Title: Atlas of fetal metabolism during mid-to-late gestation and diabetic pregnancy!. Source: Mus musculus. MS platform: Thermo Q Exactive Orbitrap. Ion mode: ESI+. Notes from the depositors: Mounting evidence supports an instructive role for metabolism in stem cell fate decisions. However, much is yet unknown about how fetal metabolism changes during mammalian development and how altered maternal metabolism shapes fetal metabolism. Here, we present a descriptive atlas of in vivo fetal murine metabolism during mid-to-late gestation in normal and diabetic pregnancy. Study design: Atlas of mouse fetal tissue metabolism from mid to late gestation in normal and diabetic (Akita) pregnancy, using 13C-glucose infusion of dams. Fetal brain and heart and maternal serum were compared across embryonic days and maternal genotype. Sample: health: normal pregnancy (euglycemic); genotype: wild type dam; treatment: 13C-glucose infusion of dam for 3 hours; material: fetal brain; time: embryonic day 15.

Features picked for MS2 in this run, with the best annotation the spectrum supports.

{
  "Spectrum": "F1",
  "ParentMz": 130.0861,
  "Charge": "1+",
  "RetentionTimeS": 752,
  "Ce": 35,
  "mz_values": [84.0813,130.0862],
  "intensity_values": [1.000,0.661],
  "annotation": ["C5H10N+ loss of CH2O2","C6H12NO2+ (precursor)"]
}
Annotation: The ion is C6H12NO2+.

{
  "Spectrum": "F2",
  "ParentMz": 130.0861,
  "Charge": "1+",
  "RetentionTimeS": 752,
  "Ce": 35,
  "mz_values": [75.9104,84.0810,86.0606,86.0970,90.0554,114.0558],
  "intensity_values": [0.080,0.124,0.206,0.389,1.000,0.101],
  "annotation": ["","C5H10N+ loss of CH2O2","C4H8NO+ loss of C2H4O","C5H12N+ loss of CO2","C3H8NO2+ loss of C3H4","C5H8NO2+ loss of CH4"]
}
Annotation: The ion is C6H12NO2+.

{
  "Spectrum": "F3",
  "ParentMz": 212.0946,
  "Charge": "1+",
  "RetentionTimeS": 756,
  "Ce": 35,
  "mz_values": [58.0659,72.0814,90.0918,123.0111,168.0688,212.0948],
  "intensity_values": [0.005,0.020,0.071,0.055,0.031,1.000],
  "annotation": ["C3H8N+ loss of C4H10O4S","C4H10N+ loss of C3H8O4S","C4H12NO+ loss of C3H6O3S","C3H7O3S+ loss of C4H11NO","C5H14NO3S+ loss of C2H4O","C7H18NO4S+ (precursor)"]
}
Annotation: The ion is C7H18NO4S+. Class: Organic sulfonic acids and derivatives.

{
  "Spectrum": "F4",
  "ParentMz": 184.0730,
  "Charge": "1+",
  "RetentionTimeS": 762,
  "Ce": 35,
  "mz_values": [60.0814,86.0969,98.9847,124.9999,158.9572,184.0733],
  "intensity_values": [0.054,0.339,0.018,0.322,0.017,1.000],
  "annotation": ["C3H10N+ protonated trimethylamine","C5H12N+ loss of H3PO4","H4O4P+ loss of C5H11N","C2H6O4P+ loss of C3H9N","","C5H15NO4P+ (precursor)"]
}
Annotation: Phosphocholine, C[N+](C)(C)CCOP(=O)([O-])O; C5H15NO4P, [M]+. No standard was run.
Structure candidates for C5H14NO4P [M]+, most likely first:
  Phosphocholine, C[N+](C)(C)CCOP(=O)([O-])O 0.96
  other 0.04

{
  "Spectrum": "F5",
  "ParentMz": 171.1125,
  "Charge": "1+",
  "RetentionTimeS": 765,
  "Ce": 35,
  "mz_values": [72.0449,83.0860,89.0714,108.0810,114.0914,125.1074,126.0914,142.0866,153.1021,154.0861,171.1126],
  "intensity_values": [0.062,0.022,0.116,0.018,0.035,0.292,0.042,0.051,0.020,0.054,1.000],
  "annotation": ["C3H6NO+ loss of C5H9NO","C6H11+ loss of C2H4N2O2","C3H9N2O+ loss of C5H6O","C7H10N+ loss of CH5NO2","C6H12NO+ loss of C2H3NO","C7H13N2+ loss of CH2O2","C7H12NO+ loss of CH3NO","C7H12NO2+ loss of CH3N","C8H13N2O+ loss of H2O","C8H12NO2+ loss of NH3","C8H15N2O2+ (precursor)"]
}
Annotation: The ion is C8H15N2O2+.
Structure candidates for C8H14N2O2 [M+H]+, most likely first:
  1,5-diazecane-2,6-dione, O=C1CCCCNC(=O)CCN1 0.10
  other 0.90

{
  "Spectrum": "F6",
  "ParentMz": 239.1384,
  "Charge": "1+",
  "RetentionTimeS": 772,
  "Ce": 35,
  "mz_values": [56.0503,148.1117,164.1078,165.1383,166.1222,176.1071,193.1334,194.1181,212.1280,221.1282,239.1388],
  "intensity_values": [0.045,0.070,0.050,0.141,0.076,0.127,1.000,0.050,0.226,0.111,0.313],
  "annotation": ["C3H6N+ loss of C9H13NO3","C10H14N+ loss of C2H5NO3","C10H14NO+ loss of C2H5NO2","C10H17N2+ loss of C2H2O3","C10H16NO+ loss of C2H3NO2","C11H14NO+ loss of CH5NO2","C11H17N2O+ loss of CH2O2","C11H16NO2+ loss of CH3NO","C11H18NO3+ loss of HCN","C12H17N2O2+ loss of H2O","C12H19N2O3+ (precursor)"]
}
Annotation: The ion is C12H19N2O3+. Class: Carboxylic acids and derivatives.
Structure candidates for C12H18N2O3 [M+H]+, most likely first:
  O=C(O)C1C2CNCC(C2)C2CCCC(=O)N21 0.04
  2-amino-6-(2-formyl-5-methylpyrrol-1-yl)hexanoic acid, Cc1ccc(C=O)n1CCCCC(N)C(=O)O (in silico) 0.04
  O=C(O)C1CC2(CN1)CC1(CCCC1)NC2=O 0.03
  other 0.89

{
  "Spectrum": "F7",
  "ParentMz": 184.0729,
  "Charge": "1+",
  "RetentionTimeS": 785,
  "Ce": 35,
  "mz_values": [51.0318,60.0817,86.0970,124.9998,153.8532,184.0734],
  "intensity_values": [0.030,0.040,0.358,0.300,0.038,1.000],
  "annotation": ["","C3H10N+ loss of C2H5O4P","C5H12N+ loss of H3PO4","C2H6O4P+ loss of C3H9N","","C5H15NO4P+ (precursor)"]
}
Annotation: The ion is C5H15NO4P+.

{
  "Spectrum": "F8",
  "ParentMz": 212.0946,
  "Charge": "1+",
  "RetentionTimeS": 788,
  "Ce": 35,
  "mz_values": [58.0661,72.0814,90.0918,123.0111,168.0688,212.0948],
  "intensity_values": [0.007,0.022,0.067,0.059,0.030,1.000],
  "annotation": ["C3H8N+ loss of C4H10O4S","C4H10N+ loss of C3H8O4S","C4H12NO+ loss of C3H6O3S","C3H7O3S+ loss of C4H11NO","C5H14NO3S+ loss of C2H4O","C7H18NO4S+ (precursor)"]
}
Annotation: The ion is C7H18NO4S+. Class: Organic sulfonic acids and derivatives.

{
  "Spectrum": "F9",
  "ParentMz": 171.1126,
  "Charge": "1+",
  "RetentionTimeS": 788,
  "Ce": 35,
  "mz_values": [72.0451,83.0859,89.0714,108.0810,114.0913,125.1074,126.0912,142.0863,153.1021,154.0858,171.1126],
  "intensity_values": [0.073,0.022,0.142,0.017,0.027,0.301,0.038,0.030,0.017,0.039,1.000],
  "annotation": ["C3H6NO+ loss of C5H9NO","C6H11+ loss of C2H4N2O2","C3H9N2O+ loss of C5H6O","C7H10N+ loss of CH5NO2","C6H12NO+ loss of C2H3NO","C7H13N2+ loss of CH2O2","C7H12NO+ loss of CH3NO","C7H12NO2+ loss of CH3N","C8H13N2O+ loss of H2O","C8H12NO2+ loss of NH3","C8H15N2O2+ (precursor)"]
}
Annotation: The ion is C8H15N2O2+.
Structure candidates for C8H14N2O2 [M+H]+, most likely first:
  1,5-diazecane-2,6-dione, O=C1CCCCNC(=O)CCN1 0.10
  other 0.90

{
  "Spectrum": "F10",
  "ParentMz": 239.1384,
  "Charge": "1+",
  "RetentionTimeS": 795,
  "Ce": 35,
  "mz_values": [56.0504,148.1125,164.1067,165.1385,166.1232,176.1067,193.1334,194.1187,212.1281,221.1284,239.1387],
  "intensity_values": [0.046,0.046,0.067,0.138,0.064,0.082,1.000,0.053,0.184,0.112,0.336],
  "annotation": ["C3H6N+ loss of C9H13NO3","C10H14N+ loss of C2H5NO3","C10H14NO+ loss of C2H5NO2","C10H17N2+ loss of C2H2O3","C10H16NO+ loss of C2H3NO2","C11H14NO+ loss of CH5NO2","C11H17N2O+ loss of CH2O2","","C11H18NO3+ loss of HCN","C12H17N2O2+ loss of H2O","C12H19N2O3+ (precursor)"]
}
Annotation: The ion is C12H19N2O3+. Class: Carboxylic acids and derivatives.
Structure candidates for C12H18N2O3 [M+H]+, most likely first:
  O=C(O)C1C2CNCC(C2)C2CCCC(=O)N21 0.04
  2-amino-6-(2-formyl-5-methylpyrrol-1-yl)hexanoic acid, Cc1ccc(C=O)n1CCCCC(N)C(=O)O (in silico) 0.04
  O=C(O)C1CC2(CN1)CC1(CCCC1)NC2=O 0.03
  other 0.89

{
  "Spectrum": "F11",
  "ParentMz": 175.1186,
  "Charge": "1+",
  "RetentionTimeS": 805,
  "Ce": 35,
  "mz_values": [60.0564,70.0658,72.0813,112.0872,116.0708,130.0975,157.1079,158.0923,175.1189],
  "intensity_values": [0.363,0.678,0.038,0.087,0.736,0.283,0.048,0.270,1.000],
  "annotation": ["","C4H8N+ loss of C2H7N3O2","C4H10N+ loss of C2H5N3O2","C5H10N3+ loss of CH5NO2","C5H10NO2+ from *CCCC(N)C(=O)O","C5H12N3O+ loss of CH3NO","C6H13N4O+ loss of H2O","C6H12N3O2+ loss of NH3","C6H15N4O2+ (precursor)"]
}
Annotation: Level 2: Arginine | C6H14N4O2 | [M+H]+ | N=C(N)NCCCC(N)C(=O)O. Belongs to Carboxylic acids and derivatives.

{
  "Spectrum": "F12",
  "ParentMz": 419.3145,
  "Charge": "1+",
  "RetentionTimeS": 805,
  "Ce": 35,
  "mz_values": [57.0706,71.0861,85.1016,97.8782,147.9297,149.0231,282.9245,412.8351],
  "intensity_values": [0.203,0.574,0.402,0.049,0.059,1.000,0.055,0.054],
  "annotation": ["C4H9+","C5H11+","C6H13+","","","C8H5O3+","",""]
}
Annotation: Level 4: C26H43O4+.

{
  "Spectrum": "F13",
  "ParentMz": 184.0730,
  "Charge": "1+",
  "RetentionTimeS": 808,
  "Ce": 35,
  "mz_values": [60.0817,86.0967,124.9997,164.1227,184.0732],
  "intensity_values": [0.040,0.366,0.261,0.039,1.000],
  "annotation": ["C3H10N+ loss of C2H5O4P","C5H12N+ loss of H3PO4","C2H6O4P+ loss of C3H9N","","C5H15NO4P+ (precursor)"]
}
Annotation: The ion is C5H15NO4P+.

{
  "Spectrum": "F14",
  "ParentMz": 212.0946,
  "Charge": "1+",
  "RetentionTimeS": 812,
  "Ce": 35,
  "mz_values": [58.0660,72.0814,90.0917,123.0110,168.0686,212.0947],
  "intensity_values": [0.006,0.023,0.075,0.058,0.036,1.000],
  "annotation": ["C3H8N+ loss of C4H10O4S","C4H10N+ loss of C3H8O4S","C4H12NO+ loss of C3H6O3S","C3H7O3S+ loss of C4H11NO","C5H14NO3S+ loss of C2H4O","C7H18NO4S+ (precursor)"]
}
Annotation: The ion is C7H18NO4S+. Class: Organic sulfonic acids and derivatives.

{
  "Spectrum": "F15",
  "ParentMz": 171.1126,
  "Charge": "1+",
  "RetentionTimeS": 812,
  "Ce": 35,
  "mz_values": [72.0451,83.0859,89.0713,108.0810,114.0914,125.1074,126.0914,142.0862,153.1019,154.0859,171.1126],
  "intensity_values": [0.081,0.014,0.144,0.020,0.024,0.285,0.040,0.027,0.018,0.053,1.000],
  "annotation": ["C3H6NO+ loss of C5H9NO","C6H11+ loss of C2H4N2O2","C3H9N2O+ loss of C5H6O","C7H10N+ loss of CH5NO2","C6H12NO+ loss of C2H3NO","C7H13N2+ loss of CH2O2","C7H12NO+ loss of CH3NO","C7H12NO2+ loss of CH3N","C8H13N2O+ loss of H2O","C8H12NO2+ loss of NH3","C8H15N2O2+ (precursor)"]
}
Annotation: The ion is C8H15N2O2+.
Structure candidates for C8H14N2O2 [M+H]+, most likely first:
  1,5-diazecane-2,6-dione, O=C1CCCCNC(=O)CCN1 0.10
  other 0.90

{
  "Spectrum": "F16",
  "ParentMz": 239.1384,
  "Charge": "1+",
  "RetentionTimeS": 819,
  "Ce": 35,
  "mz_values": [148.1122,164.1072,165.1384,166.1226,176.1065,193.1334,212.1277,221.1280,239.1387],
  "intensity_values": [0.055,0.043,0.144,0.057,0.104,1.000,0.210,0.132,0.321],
  "annotation": ["C10H14N+ loss of C2H5NO3","C10H14NO+ loss of C2H5NO2","C10H17N2+ loss of C2H2O3","C10H16NO+ loss of C2H3NO2","C11H14NO+ loss of CH5NO2","C11H17N2O+ loss of CH2O2","C11H18NO3+ loss of HCN","C12H17N2O2+ loss of H2O","C12H19N2O3+ (precursor)"]
}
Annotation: The ion is C12H19N2O3+. Class: Carboxylic acids and derivatives.
Structure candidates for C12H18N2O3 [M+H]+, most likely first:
  O=C(O)C1C2CNCC(C2)C2CCCC(=O)N21 0.04
  2-amino-6-(2-formyl-5-methylpyrrol-1-yl)hexanoic acid, Cc1ccc(C=O)n1CCCCC(N)C(=O)O (in silico) 0.04
  O=C(O)C1CC2(CN1)CC1(CCCC1)NC2=O 0.03
  other 0.89

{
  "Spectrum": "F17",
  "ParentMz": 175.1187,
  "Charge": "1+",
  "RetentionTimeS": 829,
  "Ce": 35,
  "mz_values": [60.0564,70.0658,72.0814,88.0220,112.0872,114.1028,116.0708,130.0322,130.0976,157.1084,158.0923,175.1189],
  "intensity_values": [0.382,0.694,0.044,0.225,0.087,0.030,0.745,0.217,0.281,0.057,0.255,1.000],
  "annotation": ["","C4H8N+ loss of C2H7N3O2","C4H10N+ loss of C2H5N3O2","","C5H10N3+ loss of CH5NO2","C5H12N3+ loss of CH3NO2","C5H10NO2+ from *CCCC(N)C(=O)O","","C5H12N3O+ loss of CH3NO","C6H13N4O+ loss of H2O","C6H12N3O2+ loss of NH3","C6H15N4O2+ (precursor)"]
}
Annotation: C6H14N4O2, seen as [M+H]+. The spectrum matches Arginine, N=C(N)NCCCC(N)C(=O)O (MSI level 2). Belongs to Organic acids and derivatives / Carboxylic acids and derivatives.

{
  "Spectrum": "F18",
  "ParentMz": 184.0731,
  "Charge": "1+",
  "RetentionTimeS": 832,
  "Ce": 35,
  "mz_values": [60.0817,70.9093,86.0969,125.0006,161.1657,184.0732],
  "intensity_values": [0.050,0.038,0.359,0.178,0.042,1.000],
  "annotation": ["C3H10N+ loss of C2H5O4P","","C5H12N+ loss of H3PO4","C2H6O4P+ loss of C3H9N","","C5H15NO4P+ (precursor)"]
}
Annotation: The ion is C5H15NO4P+. Class: Organic phosphoric acids and derivatives.

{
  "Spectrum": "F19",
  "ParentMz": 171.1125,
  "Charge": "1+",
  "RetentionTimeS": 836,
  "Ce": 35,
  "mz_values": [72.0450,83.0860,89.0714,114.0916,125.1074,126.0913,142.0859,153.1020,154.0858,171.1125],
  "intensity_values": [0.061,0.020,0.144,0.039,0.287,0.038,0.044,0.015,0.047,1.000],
  "annotation": ["C3H6NO+ loss of C5H9NO","C6H11+ loss of C2H4N2O2","C3H9N2O+ loss of C5H6O","C6H12NO+ loss of C2H3NO","C7H13N2+ loss of CH2O2","C7H12NO+ loss of CH3NO","C7H12NO2+ loss of CH3N","C8H13N2O+ loss of H2O","C8H12NO2+ loss of NH3","C8H15N2O2+ (precursor)"]
}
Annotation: The ion is C8H15N2O2+.
Structure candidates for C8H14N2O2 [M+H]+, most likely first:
  1,5-diazecane-2,6-dione, O=C1CCCCNC(=O)CCN1 0.10
  other 0.90

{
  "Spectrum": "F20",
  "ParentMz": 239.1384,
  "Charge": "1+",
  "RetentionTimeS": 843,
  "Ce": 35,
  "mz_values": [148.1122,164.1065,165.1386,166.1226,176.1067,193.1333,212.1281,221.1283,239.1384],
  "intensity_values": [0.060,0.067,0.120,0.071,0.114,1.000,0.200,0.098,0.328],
  "annotation": ["C10H14N+ loss of C2H5NO3","C10H14NO+ loss of C2H5NO2","C10H17N2+ loss of C2H2O3","C10H16NO+ loss of C2H3NO2","C11H14NO+ loss of CH5NO2","C11H17N2O+ loss of CH2O2","C11H18NO3+ loss of HCN","C12H17N2O2+ loss of H2O","C12H19N2O3+ (precursor)"]
}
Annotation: The ion is C12H19N2O3+. Class: Carboxylic acids and derivatives.
Structure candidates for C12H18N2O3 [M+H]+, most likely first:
  O=C(O)C1C2CNCC(C2)C2CCCC(=O)N21 0.04
  2-amino-6-(2-formyl-5-methylpyrrol-1-yl)hexanoic acid, Cc1ccc(C=O)n1CCCCC(N)C(=O)O (in silico) 0.04
  O=C(O)C1CC2(CN1)CC1(CCCC1)NC2=O 0.03
  other 0.89

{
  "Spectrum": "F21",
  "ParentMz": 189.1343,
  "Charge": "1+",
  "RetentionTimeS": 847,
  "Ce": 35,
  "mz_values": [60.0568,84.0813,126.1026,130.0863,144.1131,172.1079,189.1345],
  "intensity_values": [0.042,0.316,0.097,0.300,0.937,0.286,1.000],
  "annotation": ["","C5H10N+ loss of C2H7N3O2","C6H12N3+ loss of CH5NO2","C6H12NO2+ from *CCCCC(N)C(=O)O","C6H14N3O+ loss of CH3NO","C7H14N3O2+ loss of NH3","C7H17N4O2+ (precursor)"]
}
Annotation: Homoarginine, C7H16N4O2, [M+H]+, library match (level 2). SMILES N=C(N)NCCCCC(N)C(=O)O. Compound class: Organic acids and derivatives > Carboxylic acids and derivatives.

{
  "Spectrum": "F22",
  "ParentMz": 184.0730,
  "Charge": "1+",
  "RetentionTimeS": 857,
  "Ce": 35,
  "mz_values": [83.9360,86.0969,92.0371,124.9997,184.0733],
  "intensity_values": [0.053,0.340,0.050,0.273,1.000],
  "annotation": ["","C5H12N+ loss of H3PO4","","C2H6O4P+ loss of C3H9N","C5H15NO4P+ (precursor)"]
}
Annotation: The ion is C5H15NO4P+. Class: Organic phosphoric acids and derivatives.

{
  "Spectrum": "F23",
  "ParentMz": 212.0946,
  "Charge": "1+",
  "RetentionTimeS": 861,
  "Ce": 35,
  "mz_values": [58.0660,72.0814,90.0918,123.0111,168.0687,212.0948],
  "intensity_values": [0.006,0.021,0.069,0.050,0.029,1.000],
  "annotation": ["C3H8N+ loss of C4H10O4S","C4H10N+ loss of C3H8O4S","C4H12NO+ loss of C3H6O3S","C3H7O3S+ loss of C4H11NO","C5H14NO3S+ loss of C2H4O","C7H18NO4S+ (precursor)"]
}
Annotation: The ion is C7H18NO4S+. Class: Organic sulfonic acids and derivatives.

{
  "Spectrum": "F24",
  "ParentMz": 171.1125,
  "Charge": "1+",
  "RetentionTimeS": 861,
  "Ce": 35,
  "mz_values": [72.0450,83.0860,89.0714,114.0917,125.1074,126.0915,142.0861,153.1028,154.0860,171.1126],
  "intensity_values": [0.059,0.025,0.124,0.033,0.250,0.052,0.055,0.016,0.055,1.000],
  "annotation": ["C3H6NO+ loss of C5H9NO","C6H11+ loss of C2H4N2O2","C3H9N2O+ loss of C5H6O","C6H12NO+ loss of C2H3NO","C7H13N2+ loss of CH2O2","C7H12NO+ loss of CH3NO","C7H12NO2+ loss of CH3N","C8H13N2O+ loss of H2O","C8H12NO2+ loss of NH3","C8H15N2O2+ (precursor)"]
}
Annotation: The ion is C8H15N2O2+.
Structure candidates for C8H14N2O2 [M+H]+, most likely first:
  1,5-diazecane-2,6-dione, O=C1CCCCNC(=O)CCN1 0.10
  other 0.90

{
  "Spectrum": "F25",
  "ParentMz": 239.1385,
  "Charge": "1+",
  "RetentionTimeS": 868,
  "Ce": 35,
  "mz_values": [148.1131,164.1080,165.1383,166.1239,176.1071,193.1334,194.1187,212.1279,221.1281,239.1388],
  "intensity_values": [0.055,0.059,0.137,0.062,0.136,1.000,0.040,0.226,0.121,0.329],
  "annotation": ["C10H14N+ loss of C2H5NO3","C10H14NO+ loss of C2H5NO2","C10H17N2+ loss of C2H2O3","","C11H14NO+ loss of CH5NO2","C11H17N2O+ loss of CH2O2","","C11H18NO3+ loss of HCN","C12H17N2O2+ loss of H2O","C12H19N2O3+ (precursor)"]
}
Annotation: The ion is C12H19N2O3+. Class: Carboxylic acids and derivatives.
Structure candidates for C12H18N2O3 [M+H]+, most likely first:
  O=C(O)C1C2CNCC(C2)C2CCCC(=O)N21 0.04
  2-amino-6-(2-formyl-5-methylpyrrol-1-yl)hexanoic acid, Cc1ccc(C=O)n1CCCCC(N)C(=O)O (in silico) 0.04
  O=C(O)C1CC2(CN1)CC1(CCCC1)NC2=O 0.03
  other 0.89

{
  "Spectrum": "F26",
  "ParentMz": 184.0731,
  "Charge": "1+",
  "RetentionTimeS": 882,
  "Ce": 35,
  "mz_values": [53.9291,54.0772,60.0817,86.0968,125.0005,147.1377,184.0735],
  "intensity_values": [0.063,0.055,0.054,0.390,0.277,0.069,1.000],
  "annotation": ["","","C3H10N+ protonated trimethylamine","C5H12N+ loss of H3PO4","C2H6O4P+ loss of C3H9N","","C5H15NO4P+ (precursor)"]
}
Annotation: Phosphocholine, C[N+](C)(C)CCOP(=O)([O-])O; C5H15NO4P, [M]+. No standard was run.
Structure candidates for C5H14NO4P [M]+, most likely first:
  Phosphocholine, C[N+](C)(C)CCOP(=O)([O-])O 0.93
  other 0.07

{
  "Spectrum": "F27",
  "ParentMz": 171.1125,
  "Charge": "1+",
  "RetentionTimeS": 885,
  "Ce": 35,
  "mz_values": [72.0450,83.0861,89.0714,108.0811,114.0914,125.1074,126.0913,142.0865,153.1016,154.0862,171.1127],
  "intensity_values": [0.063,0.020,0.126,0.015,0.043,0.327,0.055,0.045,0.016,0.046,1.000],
  "annotation": ["C3H6NO+ loss of C5H9NO","C6H11+ loss of C2H4N2O2","C3H9N2O+ loss of C5H6O","C7H10N+ loss of CH5NO2","C6H12NO+ loss of C2H3NO","C7H13N2+ loss of CH2O2","C7H12NO+ loss of CH3NO","C7H12NO2+ loss of CH3N","C8H13N2O+ loss of H2O","C8H12NO2+ loss of NH3","C8H15N2O2+ (precursor)"]
}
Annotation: The ion is C8H15N2O2+.
Structure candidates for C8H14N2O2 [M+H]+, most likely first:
  1,5-diazecane-2,6-dione, O=C1CCCCNC(=O)CCN1 0.10
  other 0.90

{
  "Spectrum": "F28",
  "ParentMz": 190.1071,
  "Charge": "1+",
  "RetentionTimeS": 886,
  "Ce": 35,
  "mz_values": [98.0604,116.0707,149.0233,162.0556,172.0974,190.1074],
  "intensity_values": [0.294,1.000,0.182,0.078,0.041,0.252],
  "annotation": ["C5H8NO+ loss of C3H8O3","C5H10NO2+ loss of C3H6O2","","","C8H14NO3+ loss of H2O","C8H16NO4+ (precursor)"]
}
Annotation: The ion is C8H16NO4+. Class: Carboxylic acids and derivatives.

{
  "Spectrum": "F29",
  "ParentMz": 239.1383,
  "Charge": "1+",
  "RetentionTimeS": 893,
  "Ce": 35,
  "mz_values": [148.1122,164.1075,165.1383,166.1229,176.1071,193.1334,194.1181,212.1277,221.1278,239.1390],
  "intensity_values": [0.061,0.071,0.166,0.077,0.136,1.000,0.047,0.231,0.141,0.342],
  "annotation": ["C10H14N+ loss of C2H5NO3","C10H14NO+ loss of C2H5NO2","C10H17N2+ loss of C2H2O3","C10H16NO+ loss of C2H3NO2","C11H14NO+ loss of CH5NO2","C11H17N2O+ loss of CH2O2","C11H16NO2+ loss of CH3NO","C11H18NO3+ loss of HCN","C12H17N2O2+ loss of H2O","C12H19N2O3+ (precursor)"]
}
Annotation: The ion is C12H19N2O3+. Class: Carboxylic acids and derivatives.
